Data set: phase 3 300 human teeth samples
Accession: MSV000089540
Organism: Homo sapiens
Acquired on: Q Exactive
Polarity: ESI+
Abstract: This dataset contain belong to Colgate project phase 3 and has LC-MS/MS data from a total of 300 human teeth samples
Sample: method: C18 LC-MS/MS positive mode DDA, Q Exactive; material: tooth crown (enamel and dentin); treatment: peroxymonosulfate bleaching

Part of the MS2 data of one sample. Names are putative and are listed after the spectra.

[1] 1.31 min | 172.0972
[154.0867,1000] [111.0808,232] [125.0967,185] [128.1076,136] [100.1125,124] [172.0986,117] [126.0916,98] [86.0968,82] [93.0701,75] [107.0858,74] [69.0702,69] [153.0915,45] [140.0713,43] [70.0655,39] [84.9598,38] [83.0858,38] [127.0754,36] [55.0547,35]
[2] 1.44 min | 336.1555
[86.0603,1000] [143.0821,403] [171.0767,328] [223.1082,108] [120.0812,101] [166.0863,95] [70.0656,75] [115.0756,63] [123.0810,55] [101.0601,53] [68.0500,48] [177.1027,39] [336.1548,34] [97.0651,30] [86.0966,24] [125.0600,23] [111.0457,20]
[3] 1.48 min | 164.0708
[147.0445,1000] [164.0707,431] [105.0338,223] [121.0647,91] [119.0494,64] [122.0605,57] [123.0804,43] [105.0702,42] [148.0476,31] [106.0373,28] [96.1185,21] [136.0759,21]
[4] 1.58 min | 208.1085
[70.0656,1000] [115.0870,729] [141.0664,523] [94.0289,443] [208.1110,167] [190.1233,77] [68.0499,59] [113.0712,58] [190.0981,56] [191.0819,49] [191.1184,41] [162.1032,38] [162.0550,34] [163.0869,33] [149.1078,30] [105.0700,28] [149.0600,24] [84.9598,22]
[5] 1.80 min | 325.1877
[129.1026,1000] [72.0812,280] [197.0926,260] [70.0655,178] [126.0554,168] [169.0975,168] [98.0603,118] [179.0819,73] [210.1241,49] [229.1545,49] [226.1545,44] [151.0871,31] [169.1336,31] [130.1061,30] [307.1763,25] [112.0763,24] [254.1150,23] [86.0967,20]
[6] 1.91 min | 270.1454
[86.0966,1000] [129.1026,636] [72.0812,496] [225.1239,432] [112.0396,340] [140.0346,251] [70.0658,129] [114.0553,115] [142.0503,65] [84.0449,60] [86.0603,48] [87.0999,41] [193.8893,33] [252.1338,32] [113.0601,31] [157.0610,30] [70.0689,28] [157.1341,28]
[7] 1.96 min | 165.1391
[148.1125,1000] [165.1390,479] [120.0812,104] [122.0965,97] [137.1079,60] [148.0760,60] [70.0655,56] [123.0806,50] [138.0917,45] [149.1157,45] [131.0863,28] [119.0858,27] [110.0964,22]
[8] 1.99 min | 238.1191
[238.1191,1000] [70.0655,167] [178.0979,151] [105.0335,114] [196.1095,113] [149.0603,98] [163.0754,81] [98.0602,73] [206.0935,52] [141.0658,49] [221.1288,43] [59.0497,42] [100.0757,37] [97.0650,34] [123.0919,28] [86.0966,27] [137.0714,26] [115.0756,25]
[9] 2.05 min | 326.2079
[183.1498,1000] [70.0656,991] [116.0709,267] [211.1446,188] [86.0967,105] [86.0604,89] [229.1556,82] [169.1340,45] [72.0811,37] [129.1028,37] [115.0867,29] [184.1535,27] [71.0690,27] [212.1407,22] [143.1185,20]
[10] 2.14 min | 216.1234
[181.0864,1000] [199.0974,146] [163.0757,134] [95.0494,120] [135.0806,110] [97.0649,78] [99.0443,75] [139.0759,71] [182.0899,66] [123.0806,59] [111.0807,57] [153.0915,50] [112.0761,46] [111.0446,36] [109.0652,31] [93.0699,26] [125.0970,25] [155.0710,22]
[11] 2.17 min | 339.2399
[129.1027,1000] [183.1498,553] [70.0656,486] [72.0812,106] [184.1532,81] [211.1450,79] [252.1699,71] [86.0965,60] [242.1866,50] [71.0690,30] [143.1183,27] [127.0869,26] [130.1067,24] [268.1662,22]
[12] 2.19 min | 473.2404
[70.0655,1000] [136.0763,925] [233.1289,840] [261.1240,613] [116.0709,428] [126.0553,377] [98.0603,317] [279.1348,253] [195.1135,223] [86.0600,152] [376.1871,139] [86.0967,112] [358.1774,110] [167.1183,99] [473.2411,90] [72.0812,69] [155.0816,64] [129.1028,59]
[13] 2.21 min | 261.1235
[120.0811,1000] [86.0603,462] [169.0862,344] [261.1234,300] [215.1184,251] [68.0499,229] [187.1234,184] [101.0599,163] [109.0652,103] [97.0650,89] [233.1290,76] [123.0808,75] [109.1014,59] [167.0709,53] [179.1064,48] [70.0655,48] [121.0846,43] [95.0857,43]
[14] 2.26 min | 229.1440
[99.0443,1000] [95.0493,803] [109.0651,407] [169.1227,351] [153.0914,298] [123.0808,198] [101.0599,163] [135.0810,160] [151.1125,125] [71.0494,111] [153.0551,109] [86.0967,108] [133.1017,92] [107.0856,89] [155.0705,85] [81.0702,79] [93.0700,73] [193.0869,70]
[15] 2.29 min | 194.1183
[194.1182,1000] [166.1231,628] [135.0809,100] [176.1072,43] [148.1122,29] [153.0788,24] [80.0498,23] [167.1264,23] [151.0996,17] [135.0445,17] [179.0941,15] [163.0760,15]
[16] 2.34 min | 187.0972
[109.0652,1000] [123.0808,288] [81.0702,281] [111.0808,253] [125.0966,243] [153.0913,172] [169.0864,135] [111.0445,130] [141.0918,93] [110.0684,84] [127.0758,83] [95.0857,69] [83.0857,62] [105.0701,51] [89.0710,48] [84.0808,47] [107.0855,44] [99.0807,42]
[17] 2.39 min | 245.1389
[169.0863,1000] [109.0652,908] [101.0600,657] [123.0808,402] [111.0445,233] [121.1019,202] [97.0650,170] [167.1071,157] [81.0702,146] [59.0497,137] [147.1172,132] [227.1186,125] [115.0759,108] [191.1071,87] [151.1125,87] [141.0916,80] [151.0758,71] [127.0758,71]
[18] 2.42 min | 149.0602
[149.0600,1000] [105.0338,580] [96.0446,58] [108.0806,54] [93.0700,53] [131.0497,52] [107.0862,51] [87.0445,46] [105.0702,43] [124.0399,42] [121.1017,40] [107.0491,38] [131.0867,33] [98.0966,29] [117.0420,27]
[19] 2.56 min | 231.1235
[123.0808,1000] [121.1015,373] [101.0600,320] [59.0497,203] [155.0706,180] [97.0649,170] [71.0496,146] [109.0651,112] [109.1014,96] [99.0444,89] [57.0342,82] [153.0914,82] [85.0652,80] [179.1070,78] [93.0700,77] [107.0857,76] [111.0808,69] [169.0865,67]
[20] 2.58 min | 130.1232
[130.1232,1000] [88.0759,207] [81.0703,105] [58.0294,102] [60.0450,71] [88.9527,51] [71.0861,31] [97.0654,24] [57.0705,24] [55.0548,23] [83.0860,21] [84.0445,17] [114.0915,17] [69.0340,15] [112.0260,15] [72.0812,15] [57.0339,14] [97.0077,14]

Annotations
1 (172.0972): Ion C8H14NO3+, likely [M+H]+ of C8H13NO3; structure open.
Peaks:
  m/z 69.0702 C5H9+
  m/z 86.0968 C5H12N+ loss of C3H2O3
  m/z 93.0701 C7H9+ loss of CH5NO3
  m/z 100.1125 C6H14N+ loss of C2O3
  m/z 111.0808 C7H11O+ loss of CH3NO2
  m/z 126.0916 C7H12NO+ loss of CH2O2
  m/z 128.1076 C7H14NO+ loss of CO2
  m/z 140.0713 C7H10NO2+ loss of CH4O
  m/z 154.0867 C8H12NO2+ loss of H2O
  m/z 172.0986 C8H14NO3+ precursor
2 (336.1555): Ion C16H22N3O5+, likely [M+H]+ of C16H21N3O5; structure open. Class: Carboxylic acids and derivatives.
Peaks:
  m/z 68.0500 C4H6N+
  m/z 70.0656 C4H8N+
  m/z 86.0603 C4H8NO+
  m/z 101.0601 C5H9O2+
  m/z 115.0756 C6H11O2+
  m/z 120.0812 C8H10N+
  m/z 143.0821 C6H11N2O2+
  m/z 166.0863 C9H12NO2+
  m/z 171.0767 C7H11N2O3+
  m/z 223.1082 C11H15N2O3+
  m/z 336.1548 C16H22N3O5+ precursor
Ranked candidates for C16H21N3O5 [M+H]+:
  O=C(CNC(=O)C1CC(O)CN1)NC(Cc1ccccc1)C(=O)O (in silico), p=0.22
  other, p=0.78
3 (164.0708): Composition C9H10NO2+; not identified further.
Peaks:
  m/z 105.0338 C7H5O+ loss of C2H5NO
  m/z 105.0702 C8H9+ loss of CHNO2
  m/z 119.0494 C8H7O+ loss of CH3NO
  m/z 121.0647 C8H9O+ loss of HNCO
  m/z 122.0605 C7H8NO+ loss of C2H2O
  m/z 147.0445 C9H7O2+ loss of NH3
  m/z 164.0707 C9H10NO2+ precursor
4 (208.1085): Ion C10H14N3O2+, likely [M+H]+ of C10H13N3O2; structure open.
Peaks:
  m/z 68.0499 C4H6N+
  m/z 70.0656 C4H8N+
  m/z 94.0289 C5H4NO+
  m/z 113.0712 C5H9N2O+ loss of C5H5NO
  m/z 115.0870 C5H11N2O+ loss of C5H3NO
  m/z 141.0664 C6H9N2O2+ loss of C4H5N
  m/z 190.0981 C10H12N3O+ loss of H2O
  m/z 191.0819 C10H11N2O2+ loss of NH3
  m/z 208.1110 C10H14N3O2+ precursor
Ranked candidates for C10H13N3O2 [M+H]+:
  N-(2-oxopiperidin-3-yl)-1H-pyrrole-2-carboxamide, O=C(NC1CCCNC1=O)c1ccc[nH]1, p=0.35
  1-(1H-pyrrole-2-carbonyl)pyrrolidine-2-carboxamide, NC(=O)C1CCCN1C(=O)c1ccc[nH]1, p=0.07
  other, p=0.58
5 (325.1877): Ion C15H25N4O4+, likely [M+H]+ of C15H24N4O4; structure open.
Peaks:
  m/z 70.0655 C4H8N+
  m/z 72.0812 C4H10N+
  m/z 98.0603 C5H8NO+
  m/z 126.0554 C6H8NO2+
  m/z 129.1026 C6H13N2O+
  m/z 169.0975 C8H13N2O2+
  m/z 179.0819 C9H11N2O2+
  m/z 197.0926 C9H13N2O3+
  m/z 210.1241 C10H16N3O2+
  m/z 229.1545 C11H21N2O3+ loss of C4H4N2O
Ranked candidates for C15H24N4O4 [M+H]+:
  CC(NC(=O)C1CCCN1C=O)C(=O)NCC(=O)N1CCCC1 (in silico), p=0.16
  other, p=0.84
6 (270.1454): Ion formula probably C12H20N3O4+.
Peaks:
  m/z 70.0658 C4H8N+
  m/z 72.0812 C4H10N+
  m/z 84.0449 C4H6NO+
  m/z 86.0603 C4H8NO+
  m/z 86.0966 C5H12N+
  m/z 112.0396 C5H6NO2+
  m/z 114.0553 C5H8NO2+
  m/z 129.1026 C6H13N2O+
  m/z 140.0346 C6H6NO3+
  m/z 142.0503 C6H8NO3+
  m/z 225.1239 C11H17N2O3+ loss of CH3NO
7 (165.1391): Composition C10H17N2+; not identified further.
Peaks:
  m/z 70.0655 C4H8N+ loss of C6H9N
  m/z 120.0812 C8H10N+ loss of C2H7N
  m/z 122.0965 C8H12N+ loss of C2H5N
  m/z 137.1079 C8H13N2+ loss of C2H4
  m/z 148.1125 C10H14N+ loss of NH3
  m/z 165.1390 C10H17N2+ precursor
8 (238.1191): Composition C11H16N3O3+; not identified further.
Peaks:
  m/z 59.0497 C3H7O+
  m/z 70.0655 C4H8N+
  m/z 86.0966 C5H12N+
  m/z 97.0650 C6H9O+
  m/z 98.0602 C5H8NO+
  m/z 100.0757 C5H10NO+
  m/z 105.0335 C7H5O+
  m/z 115.0756 C6H11O2+
  m/z 137.0714 C7H9N2O+
  m/z 141.0658 C6H9N2O2+ loss of C5H7NO
  m/z 149.0603 C9H9O2+ loss of C2H7N3O
  m/z 163.0754 C10H11O2+ loss of CH5N3O
  m/z 178.0979 C9H12N3O+ loss of C2H4O2
  m/z 196.1095 C9H14N3O2+ loss of C2H2O
  m/z 206.0935 C10H12N3O2+ loss of CH4O
  m/z 238.1191 C11H16N3O3+ precursor
9 (326.2079): Ion C16H28N3O4+, likely [M+H]+ of C16H27N3O4; structure open.
Peaks:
  m/z 70.0656 C4H8N+
  m/z 86.0604 C4H8NO+
  m/z 86.0967 C5H12N+
  m/z 116.0709 C5H10NO2+
  m/z 169.1340 C9H17N2O+
  m/z 183.1498 C10H19N2O+
  m/z 211.1446 C11H19N2O2+
  m/z 229.1556 C11H21N2O3+ loss of C5H7NO
Ranked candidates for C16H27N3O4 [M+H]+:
  Pro-Leu-Pro, CC(C)CC(NC(=O)C1CCCN1)C(=O)N1CCCC1C(=O)O, p=0.21
  Pro-Ile-Pro, CCC(C)C(NC(=O)C1CCCN1)C(=O)N1CCCC1C(=O)O, p=0.18
  other, p=0.61
10 (216.1234): Composition C10H18NO4+; not identified further.
Peaks:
  m/z 95.0494 C6H7O+
  m/z 97.0649 C6H9O+
  m/z 99.0443 C5H7O2+
  m/z 111.0807 C7H11O+
  m/z 135.0806 C9H11O+ loss of CH7NO3
  m/z 139.0759 C8H11O2+ loss of C2H7NO2
  m/z 153.0915 C9H13O2+ loss of CH5NO2
  m/z 163.0757 C10H11O2+ loss of 2 H2O + NH3
  m/z 181.0864 C10H13O3+ loss of H2O + NH3
  m/z 199.0974 C10H15O4+ loss of NH3
11 (339.2399): Ion C17H31N4O3+, likely [M+H]+ of C17H30N4O3; structure open. Class: Carboxylic acids and derivatives.
Peaks:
  m/z 70.0656 C4H8N+
  m/z 72.0812 C4H10N+
  m/z 86.0965 C5H12N+
  m/z 129.1027 C6H13N2O+
  m/z 183.1498 C10H19N2O+
  m/z 211.1450 C11H19N2O2+
  m/z 242.1866 C12H24N3O2+ loss of C5H7NO
12 (473.2404): Ion C24H33N4O6+, likely [M+H]+ of C24H32N4O6; structure open.
Peaks:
  m/z 70.0655 C4H8N+
  m/z 72.0812 C4H10N+
  m/z 86.0600 C4H8NO+
  m/z 86.0967 C5H12N+
  m/z 98.0603 C5H8NO+
  m/z 116.0709 C5H10NO2+
  m/z 126.0553 C6H8NO2+
  m/z 129.1028 C6H13N2O+
  m/z 136.0763 C8H10NO+
  m/z 155.0816 C7H11N2O2+
  m/z 167.1183 C9H15N2O+
  m/z 195.1135 C10H15N2O2+
  m/z 233.1289 C13H17N2O2+
  m/z 261.1240 C14H17N2O3+
  m/z 279.1348 C14H19N2O4+
  m/z 358.1774 C19H24N3O4+
  m/z 376.1871 C19H26N3O5+ loss of C5H7NO
  m/z 473.2411 C24H33N4O6+ precursor
Ranked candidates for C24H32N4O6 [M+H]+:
  O=C(O)C1CCCN1C(=O)C(Cc1ccc(O)cc1)NC(=O)C1CCCN1C(=O)C1CCCN1 (in silico), p=0.23
  other, p=0.77
13 (261.1235): Composition C14H17N2O3+; not identified further.
Peaks:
  m/z 68.0499 C4H6N+
  m/z 70.0655 C4H8N+
  m/z 86.0603 C4H8NO+
  m/z 95.0857 C7H11+
  m/z 97.0650 C6H9O+
  m/z 101.0599 C5H9O2+
  m/z 109.0652 C7H9O+
  m/z 109.1014 C8H13+
  m/z 120.0811 C8H10N+
  m/z 167.0709 C9H11O3+ loss of C5H6N2
  m/z 169.0862 C9H13O3+ loss of C5H4N2
  m/z 179.1064 C11H15O2+ loss of C3H2N2O
  m/z 187.1234 C12H15N2+ loss of C2H2O3
  m/z 215.1184 C13H15N2O+ loss of CH2O2
  m/z 233.1290 C13H17N2O2+ loss of CO
  m/z 261.1234 C14H17N2O3+ precursor
14 (229.1440): Ion C12H21O4+; neutral C12H20O4, RDBE 3; structure open.
Peaks:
  m/z 71.0494 C4H7O+
  m/z 81.0702 C6H9+
  m/z 93.0700 C7H9+
  m/z 95.0493 C6H7O+
  m/z 99.0443 C5H7O2+
  m/z 101.0599 C5H9O2+
  m/z 107.0856 C8H11+
  m/z 109.0651 C7H9O+
  m/z 133.1017 C10H13+ loss of C2H8O4
  m/z 135.0810 C9H11O+ loss of C3H10O3
  m/z 151.1125 C10H15O+ loss of C2H6O3
  m/z 153.0914 C9H13O2+ loss of C3H8O2
  m/z 155.0705 C8H11O3+ loss of C4H10O
  m/z 169.1227 C10H17O2+ loss of C2H4O2
15 (194.1183): Ion C11H16NO2+, likely [M+H]+ of C11H15NO2; structure open.
Peaks:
  m/z 135.0809 C9H11O+ loss of C2H5NO
  m/z 148.1122 C10H14N+ loss of CH2O2
  m/z 166.1231 C10H16NO+ loss of CO
  m/z 176.1072 C11H14NO+ loss of H2O
  m/z 194.1182 C11H16NO2+ precursor
Ranked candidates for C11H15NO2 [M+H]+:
  1-methyl-3,4-di(propan-2-ylidene)pyrrolidine-2,5-dione, CC(C)=C1C(=O)N(C)C(=O)C1=C(C)C, p=0.07
  CNC1=C(C)C(=O)C=C(C(C)C)C1=O, p=0.04
  2-tert-butyl-5-(methylamino)cyclohexa-2,5-diene-1,4-dione, CNC1=CC(=O)C(C(C)(C)C)=CC1=O, p=0.03
  other, p=0.86
16 (187.0972): Composition C9H15O4+; not identified further.
Peaks:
  m/z 81.0702 C6H9+
  m/z 83.0857 C6H11+
  m/z 95.0857 C7H11+ loss of C2H4O4
  m/z 99.0807 C6H11O+ loss of C3H4O3
  m/z 105.0701 C8H9+ loss of CH6O4
  m/z 107.0855 C8H11+ loss of CH4O4
  m/z 109.0652 C7H9O+ loss of C2H6O3
  m/z 111.0445 C6H7O2+ loss of C3H8O2
  m/z 111.0808 C7H11O+ loss of C2H4O3
  m/z 125.0966 C8H13O+ loss of CH2O3
  m/z 127.0758 C7H11O2+ loss of C2H4O2
  m/z 141.0918 C8H13O2+ loss of CH2O2
  m/z 169.0864 C9H13O3+ loss of H2O
17 (245.1389): Composition C12H21O5+; not identified further.
Peaks:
  m/z 59.0497 C3H7O+
  m/z 81.0702 C6H9+
  m/z 97.0650 C6H9O+
  m/z 101.0600 C5H9O2+
  m/z 109.0652 C7H9O+
  m/z 111.0445 C6H7O2+
  m/z 115.0759 C6H11O2+
  m/z 121.1019 C9H13+
  m/z 127.0758 C7H11O2+
  m/z 141.0916 C8H13O2+
  m/z 147.1172 C11H15+ loss of CH6O5
  m/z 151.0758 C9H11O2+ loss of C3H10O3
  m/z 151.1125 C10H15O+ loss of C2H6O4
  m/z 167.1071 C10H15O2+ loss of C2H6O3
  m/z 169.0863 C9H13O3+ loss of C3H8O2
  m/z 191.1071 C12H15O2+ loss of 3 H2O
18 (149.0602): Ion C9H9O2+, likely [M+H]+ of C9H8O2; structure open.
Peaks:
  m/z 93.0700 C7H9+ loss of C2O2
  m/z 105.0338 C7H5O+ loss of C2H4O
  m/z 105.0702 C8H9+ loss of CO2
  m/z 107.0491 C7H7O+ loss of C2H2O
  m/z 131.0497 C9H7O+ loss of H2O
  m/z 149.0600 C9H9O2+ precursor
Ranked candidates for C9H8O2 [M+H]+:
  Cinnamic acid, O=C(O)C=Cc1ccccc1, p=0.22
  Vinyl benzoate, C=COC(=O)c1ccccc1, p=0.11
  other, p=0.67
19 (231.1235): Ion formula probably C11H19O5+.
Peaks:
  m/z 57.0342 C3H5O+
  m/z 59.0497 C3H7O+
  m/z 71.0496 C4H7O+
  m/z 85.0652 C5H9O+
  m/z 93.0700 C7H9+
  m/z 97.0649 C6H9O+
  m/z 99.0444 C5H7O2+
  m/z 101.0600 C5H9O2+
  m/z 107.0857 C8H11+
  m/z 109.0651 C7H9O+
  m/z 109.1014 C8H13+
  m/z 111.0808 C7H11O+
  m/z 121.1015 C9H13+
  m/z 153.0914 C9H13O2+ loss of C2H6O3
  m/z 155.0706 C8H11O3+ loss of C3H8O2
  m/z 169.0865 C9H13O3+ loss of C2H6O2
20 (130.1232): Ion C7H16NO+, likely [M+H]+ of C7H15NO; structure open.
Peaks:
  m/z 55.0548 C4H7+ loss of C3H9NO
  m/z 57.0339 C3H5O+ loss of C4H11N
  m/z 57.0705 C4H9+ loss of C3H7NO
  m/z 58.0294 C2H4NO+ loss of C5H12
  m/z 60.0450 C2H6NO+ loss of C5H10
  m/z 69.0340 C4H5O+ loss of C3H11N
  m/z 71.0861 C5H11+ loss of C2H5NO
  m/z 72.0812 C4H10N+ loss of C3H6O
  m/z 81.0703 C6H9+ loss of CH7NO
  m/z 83.0860 C6H11+ loss of CH5NO
  m/z 88.0759 C4H10NO+ loss of C3H6
  m/z 114.0915 C6H12NO+ loss of CH4
  m/z 130.1232 C7H16NO+ precursor
Ranked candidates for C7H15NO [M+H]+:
  N,4-dimethylpentanamide, CNC(=O)CCC(C)C (in silico), p=0.17
  hexanoyl(methanidyl)azanium, [CH2-][NH2+]C(=O)CCCCC, p=0.07
  other, p=0.76
